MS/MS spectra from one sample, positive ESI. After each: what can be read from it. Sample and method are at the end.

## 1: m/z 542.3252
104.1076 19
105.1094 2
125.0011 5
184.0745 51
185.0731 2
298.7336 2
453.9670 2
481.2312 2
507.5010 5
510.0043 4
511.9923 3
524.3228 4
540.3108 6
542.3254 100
[M+H]+ of LPC 20:5, C28H48NO7P (rule-based lipid annotation). The chain is known only by its carbons and double bonds. Elutes at 214 s.
Fragment ions: 542.3254 precursor; 184.0745 C5H15NO4P+; 125.0011 C2H6O4P+; 104.1076 C5H14NO+

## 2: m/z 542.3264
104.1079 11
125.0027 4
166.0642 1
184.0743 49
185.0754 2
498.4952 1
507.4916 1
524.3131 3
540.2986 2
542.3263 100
Fragments are those of a lysophosphatidylcholine. Mass fits LPC 20:5, C28H48NO7P, as [M+H]+. Double-bond position and branching are not determined. Elutes at 211 s.
Fragment ions: 542.3263 precursor; 524.3131 C28H47NO6P+ loss of H2O; 184.0743 C5H15NO4P+; 104.1079 C5H14NO+

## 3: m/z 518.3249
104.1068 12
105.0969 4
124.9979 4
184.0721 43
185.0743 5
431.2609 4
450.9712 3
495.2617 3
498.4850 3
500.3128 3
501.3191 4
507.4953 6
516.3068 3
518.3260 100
Lipid: LPC 18:3 (C26H48NO7P, [M+H]+). Elutes at 210 s.
Fragment ions: 518.3260 precursor; 500.3128 C26H47NO6P+ loss of H2O; 184.0721 C9H12O4+•; 104.1068 C5H14NO+

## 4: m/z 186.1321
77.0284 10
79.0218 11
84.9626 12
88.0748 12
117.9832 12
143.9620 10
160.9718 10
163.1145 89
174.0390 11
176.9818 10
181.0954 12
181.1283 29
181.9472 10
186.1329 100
Unassigned. Elutes at 145 s.

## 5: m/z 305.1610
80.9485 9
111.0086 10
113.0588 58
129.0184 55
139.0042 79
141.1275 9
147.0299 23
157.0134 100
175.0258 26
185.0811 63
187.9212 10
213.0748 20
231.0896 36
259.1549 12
C14H25O7+; most likely C14H24O7 as [M+H]+. No structure assigned. Likely class: Carboxylic acids and derivatives. Elutes at 178 s.
Ranked candidates for C14H24O7 [M+H]+: 53% 1,3-Dibutyl citrate, CCCCOC(=O)CC(O)(CC(=O)OCCCC)C(=O)O; 4% 5-butoxy-3-butoxycarbonyl-3-hydroxy-5-oxopentanoic acid, CCCCOC(=O)CC(O)(CC(=O)O)C(=O)OCCCC; 43% something else
Fragment ions: 259.1549 C13H23O5+ loss of CH2O2; 185.0811 C9H13O4+; 157.0134 C6H5O5+; 147.0299 C5H7O5+; 141.1275 C9H17O+; 129.0184 C5H5O4+; 113.0588 C6H9O2+; 111.0086 C5H3O3+

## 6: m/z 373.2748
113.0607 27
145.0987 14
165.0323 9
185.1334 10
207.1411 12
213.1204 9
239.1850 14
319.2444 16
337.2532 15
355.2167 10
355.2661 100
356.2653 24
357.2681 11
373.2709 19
Ion formula C24H37O3+; adduct and structure open. Likely class: Steroids and steroid derivatives. Elutes at 177 s.
Fragment ions: 373.2709 precursor; 355.2661 C24H35O2+ loss of H2O; 337.2532 C24H33O+ loss of 2 H2O; 319.2444 C24H31+ loss of 3 H2O; 185.1334 C14H17+; 113.0607 C6H9O2+

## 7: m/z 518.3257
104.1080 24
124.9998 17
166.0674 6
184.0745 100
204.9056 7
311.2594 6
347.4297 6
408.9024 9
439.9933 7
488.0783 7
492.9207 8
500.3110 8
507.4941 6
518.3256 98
LPC 18:3, C26H48NO7P, [M+H]+; lysophosphatidylcholine by its class-specific fragments. Elutes at 210 s.
Fragment ions: 518.3256 precursor; 500.3110 C26H47NO6P+ loss of H2O; 311.2594 C19H35O3+; 184.0745 C5H15NO4P+; 124.9998 C2H6O4P+; 104.1080 C5H14NO+

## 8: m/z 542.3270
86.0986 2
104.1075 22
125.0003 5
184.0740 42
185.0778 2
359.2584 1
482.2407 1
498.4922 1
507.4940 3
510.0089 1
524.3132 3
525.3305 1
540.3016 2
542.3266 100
Fragments are those of a lysophosphatidylcholine. Mass fits LPC 20:5, C28H48NO7P, as [M+H]+. Elutes at 212 s.
Fragment ions: 542.3266 precursor; 524.3132 C28H47NO6P+ loss of H2O; 184.0740 C5H15NO4P+; 125.0003 C2H6O4P+; 104.1075 C5H14NO+

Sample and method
Source: Mus musculus
MS platform: maXis
Material: serum
Treatment: saline, Streptococcus
Dataset: CalTech murine model autism study 2nd set
Tags: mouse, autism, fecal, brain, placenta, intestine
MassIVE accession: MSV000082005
